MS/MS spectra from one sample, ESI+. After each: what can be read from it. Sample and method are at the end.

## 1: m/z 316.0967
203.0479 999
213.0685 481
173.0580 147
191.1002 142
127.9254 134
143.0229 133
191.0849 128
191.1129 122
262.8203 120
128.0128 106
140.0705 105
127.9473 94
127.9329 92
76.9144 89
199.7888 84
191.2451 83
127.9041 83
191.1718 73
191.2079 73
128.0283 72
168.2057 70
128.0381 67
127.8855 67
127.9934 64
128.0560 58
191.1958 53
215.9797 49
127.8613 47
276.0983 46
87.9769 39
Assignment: No annotation. Eluted at 1.5 min.

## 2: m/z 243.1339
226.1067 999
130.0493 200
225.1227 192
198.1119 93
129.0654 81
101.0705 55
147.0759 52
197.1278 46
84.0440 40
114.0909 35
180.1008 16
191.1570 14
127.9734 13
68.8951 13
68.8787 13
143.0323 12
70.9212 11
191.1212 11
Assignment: Likely formula C11H18N2O4 ([M+H]+, ion C11H19N2O4+). Class: Carboxylic acids and derivatives. Eluted at 4.7 min.
Peak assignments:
- 226.1067 C11H16NO4+ loss of NH3
- 225.1227 C11H17N2O3+ loss of H2O
- 198.1119 C10H16NO3+ loss of CH3NO
- 197.1278 C10H17N2O2+ loss of CH2O2
- 147.0759 C5H11N2O3+ loss of C6H8O
- 130.0493 C5H8NO3+
- 129.0654 C5H9N2O2+
- 101.0705 C4H9N2O+

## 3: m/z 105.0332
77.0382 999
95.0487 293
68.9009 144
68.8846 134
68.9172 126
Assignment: The ion is C7H5O+. Eluted at 5.2 min.
Peak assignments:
- 77.0382 C6H5+ loss of CO

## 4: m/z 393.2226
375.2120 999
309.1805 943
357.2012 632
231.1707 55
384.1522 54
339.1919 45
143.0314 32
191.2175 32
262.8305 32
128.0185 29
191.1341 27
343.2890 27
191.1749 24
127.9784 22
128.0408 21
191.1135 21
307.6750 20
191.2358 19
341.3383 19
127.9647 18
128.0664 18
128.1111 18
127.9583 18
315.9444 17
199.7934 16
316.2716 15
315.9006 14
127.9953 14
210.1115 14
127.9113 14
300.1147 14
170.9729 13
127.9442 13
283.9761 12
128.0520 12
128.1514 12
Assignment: Likely formula C17H32N2O8 ([M+H]+, ion C17H33N2O8+). Eluted at 4.1 min.
Peak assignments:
- 375.2120 C17H31N2O7+ loss of H2O
- 357.2012 C17H29N2O6+ loss of 2 H2O
- 339.1919 C17H27N2O5+ loss of 3 H2O
- 309.1805 C16H25N2O4+ loss of CH8O4
- 231.1707 C11H23N2O3+

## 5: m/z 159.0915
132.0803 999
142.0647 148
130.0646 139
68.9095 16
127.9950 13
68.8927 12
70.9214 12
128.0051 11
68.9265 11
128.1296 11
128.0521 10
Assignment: Likely formula C10H10N2 ([M+H]+, ion C10H11N2+). Eluted at 3.7 min.
Ranked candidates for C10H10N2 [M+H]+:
- 1,2,3,4-tetrahydropyrrolo[2,3-b]indole, c1ccc2c3c([nH]c2c1)NCC3 (0.15)
- other (0.85)
Peak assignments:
- 142.0647 C10H8N+ loss of NH3
- 132.0803 C9H10N+ loss of HCN
- 130.0646 C9H8N+ loss of CH3N

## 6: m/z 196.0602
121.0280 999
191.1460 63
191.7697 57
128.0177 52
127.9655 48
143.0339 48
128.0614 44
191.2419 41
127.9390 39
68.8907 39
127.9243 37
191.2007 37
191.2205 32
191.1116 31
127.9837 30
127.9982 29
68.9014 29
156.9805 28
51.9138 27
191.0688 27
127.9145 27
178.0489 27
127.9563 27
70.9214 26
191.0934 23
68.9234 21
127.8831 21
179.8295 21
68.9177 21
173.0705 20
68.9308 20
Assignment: The ion is C9H10NO4+. Eluted at 3.2 min.
Peak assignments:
- 121.0280 C7H5O2+ loss of C2H5NO2

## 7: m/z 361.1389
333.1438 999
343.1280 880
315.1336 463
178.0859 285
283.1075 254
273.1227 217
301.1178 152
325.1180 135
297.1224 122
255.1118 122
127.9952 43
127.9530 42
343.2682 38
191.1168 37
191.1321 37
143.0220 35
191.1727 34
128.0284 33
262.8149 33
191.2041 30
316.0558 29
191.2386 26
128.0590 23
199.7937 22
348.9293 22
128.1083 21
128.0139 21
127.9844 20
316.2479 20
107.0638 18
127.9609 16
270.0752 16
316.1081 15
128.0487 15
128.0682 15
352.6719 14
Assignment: Likely formula C18H20N2O6 ([M+H]+, ion C18H21N2O6+). Eluted at 5.6 min.
Peak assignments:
- 343.1280 C18H19N2O5+ loss of H2O
- 333.1438 C17H21N2O5+ loss of CO
- 325.1180 C18H17N2O4+ loss of 2 H2O
- 315.1336 C17H19N2O4+ loss of CH2O2
- 301.1178 C16H17N2O4+ loss of C2H4O2
- 297.1224 C17H17N2O3+ loss of CH2O2 + H2O
- 283.1075 C16H15N2O3+ loss of C2H6O3
- 273.1227 C15H17N2O3+ loss of C3H4O3
- 255.1118 C15H15N2O2+
- 178.0859 C10H12NO2+

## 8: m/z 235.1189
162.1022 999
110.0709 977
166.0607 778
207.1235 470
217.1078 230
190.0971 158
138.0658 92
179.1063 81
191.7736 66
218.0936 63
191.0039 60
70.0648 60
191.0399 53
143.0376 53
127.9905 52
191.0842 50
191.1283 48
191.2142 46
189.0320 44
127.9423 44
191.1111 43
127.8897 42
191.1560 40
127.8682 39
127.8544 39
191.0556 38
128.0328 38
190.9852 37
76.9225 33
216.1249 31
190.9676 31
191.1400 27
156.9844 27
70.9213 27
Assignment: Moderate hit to Cyclo(his-pro), O=C1NC(Cc2cnc[nH]2)C(=O)N2CCCC12; C11H14N4O2 as [M+H]+. The formula is firmer than the structure. (Organic acids and derivatives / Carboxylic acids and derivatives). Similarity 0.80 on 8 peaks. Eluted at 1.3 min.
Peak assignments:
- 217.1078 C11H13N4O+ loss of H2O
- 207.1235 C10H15N4O+ loss of CO
- 190.0971 C10H12N3O+ loss of CH3NO
- 166.0607 C7H8N3O2+ loss of C4H7N
- 162.1022 C9H12N3+ loss of C2H3NO2
- 138.0658 C6H8N3O+ loss of C5H7NO
- 110.0709 C5H8N3+
- 70.0648 C4H8N+

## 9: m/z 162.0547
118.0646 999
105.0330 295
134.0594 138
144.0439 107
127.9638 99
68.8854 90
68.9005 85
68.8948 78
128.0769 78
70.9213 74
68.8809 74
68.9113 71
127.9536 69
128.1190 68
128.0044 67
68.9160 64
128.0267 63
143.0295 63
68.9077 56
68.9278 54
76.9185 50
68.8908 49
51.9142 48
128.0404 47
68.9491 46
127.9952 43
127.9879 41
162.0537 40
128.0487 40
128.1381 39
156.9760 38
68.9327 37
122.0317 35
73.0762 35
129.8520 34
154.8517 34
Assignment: Likely formula C9H7NO2 ([M+H]+, ion C9H8NO2+). Eluted at 5.4 min.
Ranked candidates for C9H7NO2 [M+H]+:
- Indole-3-carboxylic acid, O=C(O)c1c[nH]c2ccccc12 (0.24)
- other (0.76)
Peak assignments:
- 162.0537 C9H8NO2+ (precursor)
- 144.0439 C9H6NO+ loss of H2O
- 134.0594 C8H8NO+ loss of CO
- 118.0646 C8H8N+ loss of CO2
- 105.0330 C7H5O+ loss of C2H3NO

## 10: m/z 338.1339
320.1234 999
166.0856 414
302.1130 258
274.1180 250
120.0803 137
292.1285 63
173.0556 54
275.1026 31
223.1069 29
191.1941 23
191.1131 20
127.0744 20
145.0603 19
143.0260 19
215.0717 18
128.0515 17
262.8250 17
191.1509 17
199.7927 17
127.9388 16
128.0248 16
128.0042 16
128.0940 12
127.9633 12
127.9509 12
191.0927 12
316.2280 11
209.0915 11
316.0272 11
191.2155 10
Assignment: Likely formula C15H19N3O6 ([M+H]+, ion C15H20N3O6+). Eluted at 4.2 min.
Peak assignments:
- 320.1234 C15H18N3O5+ loss of H2O
- 302.1130 C15H16N3O4+ loss of 2 H2O
- 292.1285 C14H18N3O4+ loss of CH2O2
- 274.1180 C14H16N3O3+ loss of CH2O2 + H2O
- 173.0556 C6H9N2O4+
- 166.0856 C9H12NO2+
- 120.0803 C8H10N+

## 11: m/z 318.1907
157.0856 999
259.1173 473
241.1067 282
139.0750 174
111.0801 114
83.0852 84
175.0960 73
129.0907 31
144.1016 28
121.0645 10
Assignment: The ion is C15H28NO6+. Class: Fatty Acyls. Eluted at 4.7 min.
Peak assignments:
- 259.1173 C12H19O6+ loss of C3H9N
- 241.1067 C12H17O5+ loss of C3H11NO
- 175.0960 C8H15O4+
- 157.0856 C8H13O3+
- 139.0750 C8H11O2+
- 111.0801 C7H11O+
- 83.0852 C6H11+

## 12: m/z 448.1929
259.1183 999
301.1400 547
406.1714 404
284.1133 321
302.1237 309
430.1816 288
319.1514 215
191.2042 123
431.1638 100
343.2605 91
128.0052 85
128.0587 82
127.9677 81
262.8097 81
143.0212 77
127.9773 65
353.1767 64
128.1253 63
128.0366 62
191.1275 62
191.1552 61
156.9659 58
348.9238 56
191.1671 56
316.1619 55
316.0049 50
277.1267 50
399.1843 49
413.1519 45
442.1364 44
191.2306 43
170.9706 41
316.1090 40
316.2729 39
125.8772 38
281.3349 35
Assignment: Likely formula C19H25N7O6 ([M+H]+, ion C19H26N7O6+). Class: Carboxylic acids and derivatives. Eluted at 4.1 min.
Ranked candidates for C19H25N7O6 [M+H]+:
- NC1=NC2NCC(CNc3ccc(C(=O)NC(CCC(=O)O)C(=O)O)cc3)NC2C(=O)N1 (0.13)
- NC1(CNc2ccc(C(=O)NC(CCC(=O)O)C(=O)O)cc2)NC(=O)C2=C(NCCN2)N1 (0.03)
- other (0.84)
Peak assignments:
- 430.1816 C19H24N7O5+ loss of H2O
- 406.1714 C18H24N5O6+ loss of CH2N2
- 319.1514 C14H19N6O3+
- 302.1237 C14H16N5O3+
- 301.1400 C14H17N6O2+
- 284.1133 C14H14N5O2+
- 259.1183 C13H15N4O2+
- 191.1275 C9H19O4+

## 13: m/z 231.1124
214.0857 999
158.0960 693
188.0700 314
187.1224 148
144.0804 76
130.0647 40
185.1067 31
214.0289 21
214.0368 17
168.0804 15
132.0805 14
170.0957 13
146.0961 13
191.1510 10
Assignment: [M+H]+, C13H14N2O2, N1C(C(=O)O)Cc2c([nH]c3ccccc23)C1C, Tetrahydroharman-3-carboxylic acid [level 2]. Belongs to Harmala alkaloids. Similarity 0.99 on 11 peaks. Eluted at 4.8 min.
Peak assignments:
- 214.0857 C13H12NO2+ loss of NH3
- 188.0700 C11H10NO2+ loss of C2H5N
- 187.1224 C12H15N2+ loss of CO2
- 185.1067 C12H13N2+ loss of CH2O2
- 170.0957 C12H12N+ loss of CH3NO2
- 168.0804 C12H10N+ loss of CH5NO2
- 158.0960 C11H12N+ loss of C2H3NO2
- 146.0961 C10H12N+ loss of C3H3NO2
- 144.0804 C10H10N+ loss of C3H5NO2
- 132.0805 C9H10N+ loss of C4H5NO2
- 130.0647 C9H8N+ indolylmethyl (quinolinium)

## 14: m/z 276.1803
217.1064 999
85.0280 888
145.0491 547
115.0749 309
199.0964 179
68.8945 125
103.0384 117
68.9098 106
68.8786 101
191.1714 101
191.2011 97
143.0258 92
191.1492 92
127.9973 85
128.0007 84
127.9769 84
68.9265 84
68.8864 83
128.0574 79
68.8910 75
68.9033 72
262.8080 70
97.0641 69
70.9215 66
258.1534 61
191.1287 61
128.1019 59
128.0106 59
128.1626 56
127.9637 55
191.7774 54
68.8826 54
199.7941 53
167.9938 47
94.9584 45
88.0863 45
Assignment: The ion is C13H26NO5+. Eluted at 3.6 min.
Peak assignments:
- 217.1064 C10H17O5+ loss of C3H9N
- 199.0964 C10H15O4+ loss of C3H11NO
- 145.0491 C6H9O4+
- 115.0749 C6H11O2+
- 103.0384 C4H7O3+
- 97.0641 C6H9O+
- 85.0280 C4H5O2+

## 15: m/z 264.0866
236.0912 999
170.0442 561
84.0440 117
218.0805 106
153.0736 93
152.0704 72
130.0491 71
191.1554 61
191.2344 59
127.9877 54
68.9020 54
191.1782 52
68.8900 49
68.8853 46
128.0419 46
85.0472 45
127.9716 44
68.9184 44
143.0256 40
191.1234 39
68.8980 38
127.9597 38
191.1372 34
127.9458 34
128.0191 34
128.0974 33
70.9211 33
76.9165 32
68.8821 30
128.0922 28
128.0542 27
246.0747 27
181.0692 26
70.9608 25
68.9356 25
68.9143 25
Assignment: The ion is C13H14NO5+. Eluted at 5.4 min.
Peak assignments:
- 236.0912 C12H14NO4+ loss of CO
- 218.0805 C12H12NO3+ loss of CH2O2
- 170.0442 C7H8NO4+ loss of C6H6O
- 152.0704 C8H10NO2+
- 130.0491 C5H8NO3+
- 84.0440 C4H6NO+

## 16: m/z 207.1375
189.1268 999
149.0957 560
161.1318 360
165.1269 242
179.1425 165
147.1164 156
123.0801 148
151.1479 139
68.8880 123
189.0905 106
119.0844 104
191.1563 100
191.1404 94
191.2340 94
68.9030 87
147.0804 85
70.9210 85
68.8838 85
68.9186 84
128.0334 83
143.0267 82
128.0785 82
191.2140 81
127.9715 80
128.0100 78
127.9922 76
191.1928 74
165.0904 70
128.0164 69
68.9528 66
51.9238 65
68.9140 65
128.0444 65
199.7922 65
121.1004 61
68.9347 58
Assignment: The ion is C13H19O2+. Eluted at 5.0 min.
Ranked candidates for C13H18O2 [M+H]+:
- 4-Oxo-b-ionone, CC(=O)C=CC1=C(C)C(=O)CCC1(C)C (0.13)
- CC1=CCC2(O1)C(C)=CC(=O)CC2(C)C (0.07)
- 3,5,5-trimethyl-4-[(E)-3-oxobut-1-enyl]cyclohex-2-en-1-one, CC(=O)C=CC1C(C)=CC(=O)CC1(C)C (0.07)
- other (0.73)
Peak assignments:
- 189.1268 C13H17O+ loss of H2O
- 179.1425 C12H19O+ loss of CO
- 165.1269 C11H17O+ loss of C2H2O
- 165.0904 C10H13O2+ loss of C3H6
- 161.1318 C12H17+ loss of CH2O2
- 151.1479 C11H19+ loss of C2O2
- 149.0957 C10H13O+ loss of C3H6O
- 147.1164 C11H15+ loss of C2H4O2
- 147.0804 C10H11O+ loss of C3H8O
- 123.0801 C8H11O+ loss of C5H8O
- 121.1004 C9H13+ loss of C4H6O2
- 119.0844 C9H11+ loss of C4H8O2

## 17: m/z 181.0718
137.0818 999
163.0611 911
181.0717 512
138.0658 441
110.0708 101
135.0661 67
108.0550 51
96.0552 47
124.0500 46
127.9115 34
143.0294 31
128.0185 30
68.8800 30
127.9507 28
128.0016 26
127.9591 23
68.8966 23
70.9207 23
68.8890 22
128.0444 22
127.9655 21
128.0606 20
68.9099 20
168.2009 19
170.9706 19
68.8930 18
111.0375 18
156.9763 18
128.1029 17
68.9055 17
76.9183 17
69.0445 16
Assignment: C7H8N4O2, seen as [M+H]+. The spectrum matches Theobromine, Cn1cnc2c1c(O)nc(=O)n2C (MSI level 2). Class: Imidazopyrimidines. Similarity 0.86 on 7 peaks. Eluted at 2.7 min.
Peak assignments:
- 181.0717 C7H9N4O2+ (precursor)
- 163.0611 C7H7N4O+ loss of H2O
- 138.0658 C6H8N3O+ loss of HNCO
- 137.0818 C6H9N4+ loss of CO2
- 135.0661 C6H7N4+ loss of CH2O2
- 110.0708 C5H8N3+ loss of C2HNO2
- 108.0550 C5H6N3+ loss of C2H3NO2
- 96.0552 C4H6N3+ loss of C3H3NO2

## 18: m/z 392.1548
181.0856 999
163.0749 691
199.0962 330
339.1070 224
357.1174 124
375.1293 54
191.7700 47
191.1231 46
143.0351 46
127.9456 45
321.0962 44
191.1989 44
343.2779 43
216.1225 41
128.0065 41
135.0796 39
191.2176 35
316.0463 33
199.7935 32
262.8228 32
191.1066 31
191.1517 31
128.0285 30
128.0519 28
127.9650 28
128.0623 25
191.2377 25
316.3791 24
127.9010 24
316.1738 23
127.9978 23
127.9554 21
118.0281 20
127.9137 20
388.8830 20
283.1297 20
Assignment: Likely formula C16H22O10 ([M+NH4]+, ion C16H26NO10+). Eluted at 5.8 min.
Peak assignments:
- 357.1174 C16H21O9+ loss of H2O + NH3
- 339.1070 C16H19O8+ loss of 2 H2O + NH3
- 321.0962 C16H17O7+ loss of H9NO3
- 216.1225 C10H18NO4+
- 199.0962 C10H15O4+
- 181.0856 C10H13O3+
- 163.0749 C10H11O2+

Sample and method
Organism: Homo sapiens
Mass spectrometer: LTQ Orbitrap
Time: 24 h
Material: urine
Treatment: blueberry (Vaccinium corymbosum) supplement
Method: positive ionization, DDA, LTQ Orbitrap
Title: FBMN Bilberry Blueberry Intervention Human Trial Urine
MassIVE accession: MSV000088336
